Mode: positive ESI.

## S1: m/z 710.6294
[95.0856,100] <C7H11+>
[57.0704,75] <C4H9+>
[81.0701,71] <C6H9+>
[411.3473,67] <C25H47O4+>
[71.0859,62] <C5H11+>
[109.1013,46] <C8H13+>
[85.1013,39] <C6H13+>
[67.0546,35] <C5H7+>
[83.0857,33] <C6H11+>
[69.0703,27] <C5H9+>
[412.3506,23]
[155.1432,22] <C10H19O+>
[97.1013,19] <C7H13+>
[493.4255,17] <C31H57O4+>
Which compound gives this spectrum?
C43H84NO6+; most likely C43H80O6 as [M+NH4]+. No structure assigned. RT 413 s.

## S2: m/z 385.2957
[115.0391,100] <C5H7O3+>
[69.0339,19] <C4H5O+>
[161.0446,16] <C6H9O5+>
[57.0704,9] <C4H9+>
[71.0859,8] <C5H11+>
[116.0424,6]
[338.3420,2]
[127.0391,2]
What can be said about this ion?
C22H41O5+; most likely C22H40O5 as [M+H]+. No structure assigned. RT 413 s.

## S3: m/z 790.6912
[95.0856,100] <C7H11+>
[81.0701,95] <C6H9+>
[67.0546,59] <C5H7+>
[71.0859,42] <C5H11+>
[109.1013,38] <C8H13+>
[57.0704,38] <C4H9+>
[493.4252,37] <C31H57O4+>
[491.4099,33] <C31H55O4+>
[69.0703,31] <C5H9+>
[83.0857,31] <C6H11+>
[85.1013,26] <C6H13+>
[121.1013,26] <C9H13+>
[93.0700,22] <C7H9+>
[135.1169,20] <C10H15+>
What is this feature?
[M+NH4]+ of TG 46:3, C49H88O6 (rule-based lipid annotation). RT 419 s.

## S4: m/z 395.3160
[171.0654,100] <C8H11O4+>
[153.0548,67] <C8H9O3+>
[125.0600,36] <C7H9O2+>
[89.0599,19]
[195.1228,18]
[135.0442,12] <C8H7O2+>
[57.0705,12] <C4H9+>
[71.0858,11] <C5H11+>
[172.0687,10]
[133.0858,10]
[81.0701,10] <C6H9+>
[95.0857,7] <C7H11+>
[79.0545,7] <C6H7+>
[97.0649,5] <C6H9O+>
Annotation?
C24H43O4+; most likely C24H42O4 as [M+H]+. No structure assigned. RT 427 s.

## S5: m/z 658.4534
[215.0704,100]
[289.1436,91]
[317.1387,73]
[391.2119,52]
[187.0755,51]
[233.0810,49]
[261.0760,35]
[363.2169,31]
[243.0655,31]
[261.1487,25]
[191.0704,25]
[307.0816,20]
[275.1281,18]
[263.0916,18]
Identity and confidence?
Unknown. RT 428 s.

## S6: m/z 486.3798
[195.0653,100] <C10H11O4+>
[167.0704,44] <C9H11O3+>
[123.0805,31] <C8H11O+>
[149.0599,26] <C9H9O2+>
[185.0809,23] <C9H13O4+>
[213.0759,20] <C10H13O5+>
[227.0915,15] <C11H15O5+>
[71.0859,13] <C5H11+>
[121.0649,11] <C8H9O+>
[139.0755,11] <C8H11O2+>
[196.0686,10]
[57.0704,9] <C4H9+>
[93.0700,7] <C7H9+>
[199.0965,6] <C10H15O4+>
What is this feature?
C27H52NO6+; most likely C27H48O6 as [M+NH4]+. No structure assigned. RT 432 s.

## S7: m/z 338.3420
[338.3419,100] <precursor>
[100.0758,33] <C5H10NO+>
[74.0967,16] <C4H12N+>
[72.0447,7] <C3H6NO+>
[83.0856,6] <C6H11+>
[142.1231,5] <C8H16NO+>
[57.0704,4] <C4H9+>
[69.0702,4] <C5H9+>
[109.1012,3] <C8H13+>
[95.0856,3] <C7H11+>
[97.1013,3] <C7H13+>
[81.0701,3] <C6H9+>
[170.1536,2] <C10H20NO+>
[156.1386,2] <C9H18NO+>
Identity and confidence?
C22H44NO+; most likely C22H43NO as [M+H]+. No structure assigned. RT 434 s.

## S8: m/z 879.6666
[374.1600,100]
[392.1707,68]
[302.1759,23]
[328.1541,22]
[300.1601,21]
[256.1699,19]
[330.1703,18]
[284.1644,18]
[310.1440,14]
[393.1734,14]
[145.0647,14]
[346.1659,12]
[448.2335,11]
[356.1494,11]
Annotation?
Unknown. RT 440 s.

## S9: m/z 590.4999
[323.2950,100] <C21H39O2+>
[59.0497,44] <C3H7O+>
[324.2978,18]
[117.0910,14] <C6H13O2+>
[95.0857,6] <C7H11+>
[83.0857,5] <C6H11+>
[69.0703,5] <C5H9+>
[81.0702,4] <C6H9+>
[97.1012,4] <C7H13+>
[135.1168,4] <C10H15+>
[389.7304,4]
[405.0820,4]
[109.1011,3]
[389.7569,3]
Annotation?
C33H68NO7+; most likely C33H64O7 as [M+NH4]+. No structure assigned. RT 450 s.

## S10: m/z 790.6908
[95.0857,100] <C7H11+>
[81.0701,89] <C6H9+>
[67.0547,51] <C5H7+>
[57.0705,49] <C4H9+>
[109.1013,47] <C8H13+>
[71.0860,43] <C5H11+>
[83.0858,34] <C6H11+>
[85.1014,28] <C6H13+>
[69.0703,27] <C5H9+>
[121.1014,26] <C9H13+>
[493.4254,23] <C31H57O4+>
[93.0701,21] <C7H9+>
[123.1171,20] <C9H15+>
[97.1014,19] <C7H13+>
What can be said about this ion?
C49H92NO6+; most likely C49H88O6 as [M+NH4]+. No structure assigned. RT 462 s.

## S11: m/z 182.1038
[100.0506,100] <C3H6N3O+ loss of C4H6N2>
[72.0812,51] <C4H10N+>
[83.0242,37] <C3H3N2O+ loss of C4H9N3>
[99.0554,34] <C4H7N2O+ loss of C3H5N3>
[101.0347,15]
[140.0818,14] <C6H10N3O+ loss of CH2N2>
[123.0793,12] <C6H9N3+•>
[165.0771,12] <C7H9N4O+ loss of NH3>
[182.1038,11] <precursor>
[113.9639,10]
[67.0295,9] <C3H3N2+>
[55.0422,9]
[72.0686,8]
[137.0952,6]
What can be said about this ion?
C7H12N5O+; most likely C7H11N5O as [M+H]+. No structure assigned. RT 467 s.

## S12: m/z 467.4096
[57.0704,100] <C4H9+>
[95.0856,97] <C7H11+>
[71.0859,88] <C5H11+>
[81.0701,82] <C6H9+>
[467.4109,50] <precursor>
[85.1014,48] <C6H13+>
[109.1013,30] <C8H13+>
[69.0703,26] <C5H9+>
[67.0547,20] <C5H7+>
[155.1432,20] <C10H19O+>
[83.0857,20] <C6H11+>
[55.0548,13] <C4H7+>
[97.1013,12] <C7H13+>
[96.0889,12]
Which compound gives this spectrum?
Composition C29H55O4+; not identified further. RT 473 s.

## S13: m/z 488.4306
[89.0235,100] <C3H5O3+>
[135.0290,42] <C4H7O5+>
[71.0859,31] <C5H11+>
[57.0704,25] <C4H9+>
[71.0132,14] <C3H3O2+>
[482.0304,9]
[107.0341,8] <C3H7O4+>
[315.1421,8]
[101.9478,8]
[319.9931,8]
[290.2383,7]
[91.1083,7]
[84.9596,6]
[50.9613,6]
What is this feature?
C28H58NO5+; most likely C28H54O5 as [M+NH4]+. No structure assigned. RT 476 s.

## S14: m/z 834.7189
[81.0701,100] <C6H9+>
[95.0857,94] <C7H11+>
[67.0546,55] <C5H7+>
[109.1014,49] <C8H13+>
[57.0704,41] <C4H9+>
[83.0858,38] <C6H11+>
[69.0703,36] <C5H9+>
[71.0859,32] <C5H11+>
[184.0735,29] <C9H12O4+•>
[86.0966,29]
[93.0701,28] <C7H9+>
[121.1013,28] <C9H13+>
[135.1170,27] <C10H15+>
[146.9820,26]
Identity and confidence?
Composition C51H96NO7+; not identified further. RT 488 s.

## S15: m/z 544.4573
[327.2531,100] <C19H35O4+>
[355.2847,95] <C21H39O4+>
[57.0704,95] <C4H9+>
[71.0859,78] <C5H11+>
[95.0856,66] <C7H11+>
[81.0701,40] <C6H9+>
[85.1014,40] <C6H13+>
[383.3172,38] <C23H43O4+>
[411.3473,33] <C25H47O4+>
[99.0806,30] <C6H11O+>
[356.2894,29]
[155.1432,29] <C10H19O+>
[109.1014,29] <C8H13+>
[127.1118,23] <C8H15O+>
What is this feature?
C31H62NO6+; most likely C31H58O6 as [M+NH4]+. No structure assigned. RT 492 s.

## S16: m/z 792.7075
[95.0856,100] <C7H11+>
[81.0701,92] <C6H9+>
[57.0704,62] <C4H9+>
[67.0546,60] <C5H7+>
[109.1014,50] <C8H13+>
[71.0859,47] <C5H11+>
[184.0734,37] <C9H12O4+•>
[69.0703,37] <C5H9+>
[83.0858,32] <C6H11+>
[85.1014,27] <C6H13+>
[55.0548,23] <C4H7+>
[121.1014,22] <C9H13+>
[93.0700,20] <C7H9+>
[495.4409,20] <C31H59O4+>
What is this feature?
Level 4: C49H94NO6+. RT 494 s.

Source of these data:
Source: Mus musculus
Acquired on: Q Exactive
Preparation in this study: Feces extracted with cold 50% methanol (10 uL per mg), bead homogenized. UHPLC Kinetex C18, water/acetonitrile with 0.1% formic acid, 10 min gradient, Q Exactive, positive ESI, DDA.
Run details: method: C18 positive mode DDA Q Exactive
Study: Maternal Infant Mouse Antibiotics
Tags: antibiotics, milk
